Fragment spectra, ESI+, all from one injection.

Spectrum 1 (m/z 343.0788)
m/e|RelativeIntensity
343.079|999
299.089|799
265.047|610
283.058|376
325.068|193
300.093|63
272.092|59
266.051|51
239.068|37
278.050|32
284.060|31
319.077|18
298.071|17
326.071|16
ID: Ion C16H16NaO7+, likely [M+Na]+ of C16H16O7; structure open. RT 4.2 min.
Annotated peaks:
- 239.068 C13H12NaO3+
- 265.047 C14H10NaO4+ (C2H6O3 lost)
- 283.058 C14H12NaO5+ (C2H4O2 lost)
- 299.089 C15H16NaO5+ (CO2 lost)
- 325.068 C16H14NaO6+ (H2O lost)
- 343.079 C16H16NaO7+ precursor

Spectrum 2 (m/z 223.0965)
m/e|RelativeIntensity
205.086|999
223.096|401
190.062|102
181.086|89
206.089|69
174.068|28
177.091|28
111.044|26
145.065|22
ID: Ion C12H15O4+, likely [M+H]+ of C12H14O4; structure open. RT 4.0 min.
Annotated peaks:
- 181.086 C10H13O3+ (C2H2O lost)
- 190.062 C11H10O3+•
- 205.086 C12H13O3+ (H2O lost)
- 223.096 C12H15O4+ precursor

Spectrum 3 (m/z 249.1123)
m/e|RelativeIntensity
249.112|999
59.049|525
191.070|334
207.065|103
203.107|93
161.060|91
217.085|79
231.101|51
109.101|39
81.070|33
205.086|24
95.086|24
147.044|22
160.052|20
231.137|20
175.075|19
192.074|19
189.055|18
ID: Ion formula C14H17O4+; adduct and structure open. RT 4.0 min.
Annotated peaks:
- 59.049 C3H7O+
- 81.070 C6H9+
- 95.086 C7H11+
- 109.101 C8H13+
- 147.044 C9H7O2+
- 161.060 C10H9O2+ (C4H8O2 lost)
- 191.070 C11H11O3+ (C3H6O lost)
- 203.107 C13H15O2+ (CH2O2 lost)
- 205.086 C12H13O3+ (C2H4O lost)
- 207.065 C11H11O4+ (C3H6 lost)
- 217.085 C13H13O3+ (CH4O lost)
- 231.101 C14H15O3+ (H2O lost)
- 249.112 C14H17O4+ precursor

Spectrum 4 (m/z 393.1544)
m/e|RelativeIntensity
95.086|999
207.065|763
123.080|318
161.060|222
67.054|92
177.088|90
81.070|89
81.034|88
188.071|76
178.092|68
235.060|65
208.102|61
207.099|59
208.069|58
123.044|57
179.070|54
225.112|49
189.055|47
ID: Ion C20H25O8+, likely [M+H]+ of C20H24O8; structure open. RT 4.3 min.
Annotated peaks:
- 67.054 C5H7+
- 81.034 C5H5O+
- 81.070 C6H9+
- 95.086 C7H11+
- 123.044 C7H7O2+
- 123.080 C8H11O+
- 161.060 C10H9O2+
- 179.070 C10H11O3+
- 189.055 C11H9O3+
- 207.065 C11H11O4+
- 225.112 C12H17O4+
- 235.060 C12H11O5+

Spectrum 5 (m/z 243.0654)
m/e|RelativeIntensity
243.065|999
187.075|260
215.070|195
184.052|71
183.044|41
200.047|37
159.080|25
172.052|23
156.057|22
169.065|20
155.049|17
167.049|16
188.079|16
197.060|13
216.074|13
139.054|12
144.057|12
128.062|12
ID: Ion formula C14H11O4+; adduct and structure open. RT 4.2 min.
Annotated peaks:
- 139.054 C11H7+
- 155.049 C11H7O+ (C3H4O3 lost)
- 159.080 C11H11O+ (C3O3 lost)
- 167.049 C12H7O+ (C2H4O3 lost)
- 169.065 C12H9O+ (C2H2O3 lost)
- 183.044 C12H7O2+ (C2H4O2 lost)
- 184.052 C12H8O2+•
- 187.075 C12H11O2+ (C2O2 lost)
- 197.060 C13H9O2+ (CH2O2 lost)
- 200.047 C12H8O3+•
- 215.070 C13H11O3+ (CO lost)
- 243.065 C14H11O4+ precursor

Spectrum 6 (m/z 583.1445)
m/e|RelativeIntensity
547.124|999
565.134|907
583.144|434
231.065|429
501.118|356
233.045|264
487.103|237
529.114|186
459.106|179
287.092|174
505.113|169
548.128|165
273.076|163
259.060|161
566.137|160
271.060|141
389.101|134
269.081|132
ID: Ion formula C29H27O13+; adduct and structure open. RT 4.2 min.
Annotated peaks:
- 231.065 C13H11O4+
- 233.045 C12H9O5+
- 259.060 C14H11O5+
- 269.081 C16H13O4+
- 271.060 C15H11O5+
- 273.076 C15H13O5+
- 287.092 C16H15O5+
- 459.106 C26H19O8+
- 487.103 C27H19O9+ (C2H8O4 lost)
- 501.118 C28H21O9+ (CH6O4 lost)
- 505.113 C27H21O10+ (C2H6O3 lost)
- 529.114 C29H21O10+ (3 H2O lost)
- 547.124 C29H23O11+ (2 H2O lost)
- 565.134 C29H25O12+ (H2O lost)
- 583.144 C29H27O13+ precursor

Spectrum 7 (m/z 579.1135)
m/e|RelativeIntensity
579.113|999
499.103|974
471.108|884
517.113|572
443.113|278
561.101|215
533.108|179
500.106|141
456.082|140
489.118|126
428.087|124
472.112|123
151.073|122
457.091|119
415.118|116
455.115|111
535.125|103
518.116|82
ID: Ion C29H23O13+, likely [M+H]+ of C29H22O13; structure open. RT 4.3 min.
Annotated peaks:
- 415.118 C25H19O6+
- 443.113 C26H19O7+
- 457.091 C26H17O8+
- 471.108 C27H19O8+
- 489.118 C27H21O9+ (C2H2O4 lost)
- 499.103 C28H19O9+ (CH4O4 lost)
- 517.113 C28H21O10+ (CH2O3 lost)
- 533.108 C28H21O11+ (CH2O2 lost)
- 535.125 C28H23O11+ (CO2 lost)
- 561.101 C29H21O12+ (H2O lost)
- 579.113 C29H23O13+ precursor

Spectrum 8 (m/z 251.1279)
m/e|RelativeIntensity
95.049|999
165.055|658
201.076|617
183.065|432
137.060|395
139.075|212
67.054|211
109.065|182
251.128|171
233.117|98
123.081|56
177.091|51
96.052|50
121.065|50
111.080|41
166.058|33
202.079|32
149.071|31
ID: Ion C14H19O4+, likely [M+H]+ of C14H18O4; structure open. RT 4.2 min.
Annotated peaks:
- 67.054 C5H7+
- 95.049 C6H7O+
- 109.065 C7H9O+
- 111.080 C7H11O+
- 121.065 C8H9O+
- 123.081 C8H11O+
- 137.060 C8H9O2+
- 139.075 C8H11O2+
- 165.055 C9H9O3+ (C5H10O lost)
- 177.091 C11H13O2+ (C3H6O2 lost)
- 183.065 C9H11O4+ (C5H8 lost)
- 233.117 C14H17O3+ (H2O lost)
- 251.128 C14H19O4+ precursor

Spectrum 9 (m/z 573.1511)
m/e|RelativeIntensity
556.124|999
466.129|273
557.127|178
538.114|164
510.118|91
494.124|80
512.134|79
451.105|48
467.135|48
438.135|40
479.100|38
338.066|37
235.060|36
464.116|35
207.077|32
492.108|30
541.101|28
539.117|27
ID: Ion C30H25N2O10+, likely [M+NH4]+ of C30H21NO10; structure open. RT 4.1 min.
Annotated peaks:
- 466.129 C28H20NO6+
- 494.124 C29H20NO7+ (CH5NO3 lost)
- 510.118 C29H20NO8+ (CH5NO2 lost)
- 512.134 C29H22NO8+ (CH3NO2 lost)
- 538.114 C30H20NO9+ (H2O + NH3 lost)
- 556.124 C30H22NO10+ (NH3 lost)

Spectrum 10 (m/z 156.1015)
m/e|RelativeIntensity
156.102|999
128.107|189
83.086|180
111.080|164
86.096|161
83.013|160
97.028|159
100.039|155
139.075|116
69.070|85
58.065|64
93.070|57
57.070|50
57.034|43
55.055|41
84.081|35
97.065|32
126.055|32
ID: Ion formula C8H14NO2+; adduct and structure open. RT 4.0 min.
Annotated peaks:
- 55.055 C4H7+
- 57.034 C3H5O+ (C5H9NO lost)
- 57.070 C4H9+ (C4H5NO2 lost)
- 58.065 C3H8N+ (C5H6O2 lost)
- 69.070 C5H9+ (C3H5NO2 lost)
- 83.013 C4H3O2+ (C4H11N lost)
- 83.086 C6H11+ (C2H3NO2 lost)
- 84.081 C5H10N+ (C3H4O2 lost)
- 86.096 C5H12N+ (C3H2O2 lost)
- 93.070 C7H9+ (CH5NO2 lost)
- 97.028 C5H5O2+ (C3H9N lost)
- 97.065 C6H9O+ (C2H5NO lost)
- 100.039 C4H6NO2+ (C4H8 lost)
- 111.080 C7H11O+ (CH3NO lost)
- 126.055 C6H8NO2+ (C2H6 lost)
- 128.107 C7H14NO+ (CO lost)
- 139.075 C8H11O2+ (NH3 lost)
- 156.102 C8H14NO2+ precursor

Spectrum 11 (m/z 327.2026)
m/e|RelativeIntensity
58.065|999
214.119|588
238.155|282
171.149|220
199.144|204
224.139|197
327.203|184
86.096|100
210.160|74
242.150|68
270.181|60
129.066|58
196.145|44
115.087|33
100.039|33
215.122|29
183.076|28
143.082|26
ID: Ion C15H27N4O4+, likely [M+H]+ of C15H26N4O4; structure open. RT 4.1 min.
Annotated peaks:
- 58.065 C3H8N+
- 86.096 C5H12N+
- 129.066 C5H9N2O2+
- 171.149 C9H19N2O+
- 196.145 C10H18N3O+
- 199.144 C10H19N2O2+
- 210.160 C11H20N3O+
- 214.119 C9H16N3O3+
- 224.139 C11H18N3O2+
- 238.155 C12H20N3O2+ (C3H7NO2 lost)
- 242.150 C11H20N3O3+ (C4H7NO lost)
- 270.181 C13H24N3O3+ (C2H3NO lost)
- 327.203 C15H27N4O4+ precursor

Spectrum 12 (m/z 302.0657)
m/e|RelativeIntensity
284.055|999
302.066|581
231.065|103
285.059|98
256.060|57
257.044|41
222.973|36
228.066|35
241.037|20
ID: Ion C15H12NO6+, likely [M+H]+ of C15H11NO6; structure open. RT 4.0 min.
Annotated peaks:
- 231.065 C13H11O4+ (C2HNO2 lost)
- 256.060 C14H10NO4+ (CH2O2 lost)
- 257.044 C14H9O5+ (CH3NO lost)
- 284.055 C15H10NO5+ (H2O lost)
- 302.066 C15H12NO6+ precursor

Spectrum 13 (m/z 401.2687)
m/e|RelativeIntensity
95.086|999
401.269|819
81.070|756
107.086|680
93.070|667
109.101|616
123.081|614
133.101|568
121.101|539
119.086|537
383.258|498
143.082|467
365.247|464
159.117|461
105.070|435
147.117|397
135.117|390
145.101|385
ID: Ion formula C25H37O4+; adduct and structure open. RT 4.2 min.
Annotated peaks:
- 81.070 C6H9+
- 93.070 C7H9+
- 95.086 C7H11+
- 105.070 C8H9+
- 107.086 C8H11+
- 109.101 C8H13+
- 119.086 C9H11+
- 123.081 C8H11O+
- 133.101 C10H13+
- 135.117 C10H15+
- 145.101 C11H13+
- 147.117 C11H15+
- 159.117 C12H15+
- 365.247 C25H33O2+ (2 H2O lost)
- 383.258 C25H35O3+ (H2O lost)
- 401.269 C25H37O4+ precursor

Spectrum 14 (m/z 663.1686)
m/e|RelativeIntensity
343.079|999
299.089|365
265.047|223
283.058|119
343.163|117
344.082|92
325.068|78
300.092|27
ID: Ion formula C32H32NaO14+; adduct and structure open. RT 4.2 min.
Annotated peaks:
- 265.047 C14H10NaO4+
- 283.058 C14H12NaO5+
- 299.089 C15H16NaO5+
- 325.068 C16H14NaO6+
- 343.079 C16H16NaO7+

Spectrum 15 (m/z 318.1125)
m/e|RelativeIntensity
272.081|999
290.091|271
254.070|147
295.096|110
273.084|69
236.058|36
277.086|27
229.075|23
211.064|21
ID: No annotation. RT 3.9 min.

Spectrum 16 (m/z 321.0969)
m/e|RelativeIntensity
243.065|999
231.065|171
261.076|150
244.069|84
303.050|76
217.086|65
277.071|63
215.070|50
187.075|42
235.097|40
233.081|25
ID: Ion C16H17O7+, likely [M+H]+ of C16H16O7; structure open. RT 4.2 min.
Annotated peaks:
- 187.075 C12H11O2+
- 215.070 C13H11O3+
- 217.086 C13H13O3+
- 231.065 C13H11O4+ (C3H6O3 lost)
- 235.097 C13H15O4+ (C3H2O3 lost)
- 243.065 C14H11O4+ (C2H6O3 lost)
- 261.076 C14H13O5+ (C2H4O2 lost)
- 277.071 C14H13O6+ (C2H4O lost)

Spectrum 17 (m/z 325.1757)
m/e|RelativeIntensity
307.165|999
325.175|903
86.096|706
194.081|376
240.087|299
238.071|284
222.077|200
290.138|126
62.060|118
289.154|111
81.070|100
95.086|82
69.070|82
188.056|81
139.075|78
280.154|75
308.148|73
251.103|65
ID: Ion formula probably C16H25N2O5+. RT 4.0 min.
Annotated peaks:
- 62.060 C2H8NO+
- 69.070 C5H9+
- 81.070 C6H9+
- 86.096 C5H12N+
- 95.086 C7H11+
- 139.075 C8H11O2+
- 188.056 C7H10NO5+
- 194.081 C10H12NO3+
- 222.077 C11H12NO4+
- 238.071 C11H12NO5+ (C5H13N lost)
- 240.087 C11H14NO5+ (C5H11N lost)
- 251.103 C12H15N2O4+ (C4H10O lost)
- 280.154 C15H22NO4+ (CH3NO lost)
- 289.154 C16H21N2O3+ (2 H2O lost)
- 307.165 C16H23N2O4+ (H2O lost)
- 325.175 C16H25N2O5+ precursor

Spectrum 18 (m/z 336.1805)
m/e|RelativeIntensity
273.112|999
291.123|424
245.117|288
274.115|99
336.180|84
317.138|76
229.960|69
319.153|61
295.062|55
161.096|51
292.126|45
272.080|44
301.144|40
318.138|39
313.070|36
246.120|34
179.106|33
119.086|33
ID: Ion C18H26NO5+, likely [M+NH4]+ of C18H22O5; structure open. RT 4.1 min.
Annotated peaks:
- 161.096 C11H13O+
- 245.117 C15H17O3+ (C3H9NO2 lost)
- 273.112 C16H17O4+ (C2H9NO lost)
- 291.123 C16H19O5+ (C2H7N lost)
- 301.144 C18H21O4+ (H2O + NH3 lost)
- 319.153 C18H23O5+ (NH3 lost)
- 336.180 C18H26NO5+ precursor

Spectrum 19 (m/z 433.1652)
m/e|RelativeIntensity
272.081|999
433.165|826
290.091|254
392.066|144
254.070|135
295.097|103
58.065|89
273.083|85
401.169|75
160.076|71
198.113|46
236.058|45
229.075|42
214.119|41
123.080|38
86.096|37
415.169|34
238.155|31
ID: Unknown. RT 3.9 min.

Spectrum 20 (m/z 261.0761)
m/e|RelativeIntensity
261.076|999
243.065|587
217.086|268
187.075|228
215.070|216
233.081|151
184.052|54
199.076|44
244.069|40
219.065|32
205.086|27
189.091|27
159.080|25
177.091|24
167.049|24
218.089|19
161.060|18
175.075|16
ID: Ion formula C14H13O5+; adduct and structure open. Possibly formed in the source. RT 4.2 min.
Annotated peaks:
- 159.080 C11H11O+
- 167.049 C12H7O+ (C2H6O4 lost)
- 177.091 C11H13O2+ (C3O3 lost)
- 187.075 C12H11O2+ (C2H2O3 lost)
- 189.091 C12H13O2+ (C2O3 lost)
- 199.076 C13H11O2+ (CH2O3 lost)
- 205.086 C12H13O3+ (C2O2 lost)
- 215.070 C13H11O3+ (CH2O2 lost)
- 217.086 C13H13O3+ (CO2 lost)
- 219.065 C12H11O4+ (C2H2O lost)
- 233.081 C13H13O4+ (CO lost)
- 243.065 C14H11O4+ (H2O lost)
- 261.076 C14H13O5+ precursor

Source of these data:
Organism or sample type: Alternaria
Mass spectrometer: Q Exactive
Preparation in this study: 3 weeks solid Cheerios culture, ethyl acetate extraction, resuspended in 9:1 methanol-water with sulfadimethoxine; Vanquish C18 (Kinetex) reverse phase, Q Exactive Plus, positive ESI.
Material: fungal culture extract
Extract: ethyl acetate
Time: 3 weeks
Method: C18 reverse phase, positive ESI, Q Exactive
Project: Chemical and Genetic Fungal Diversity
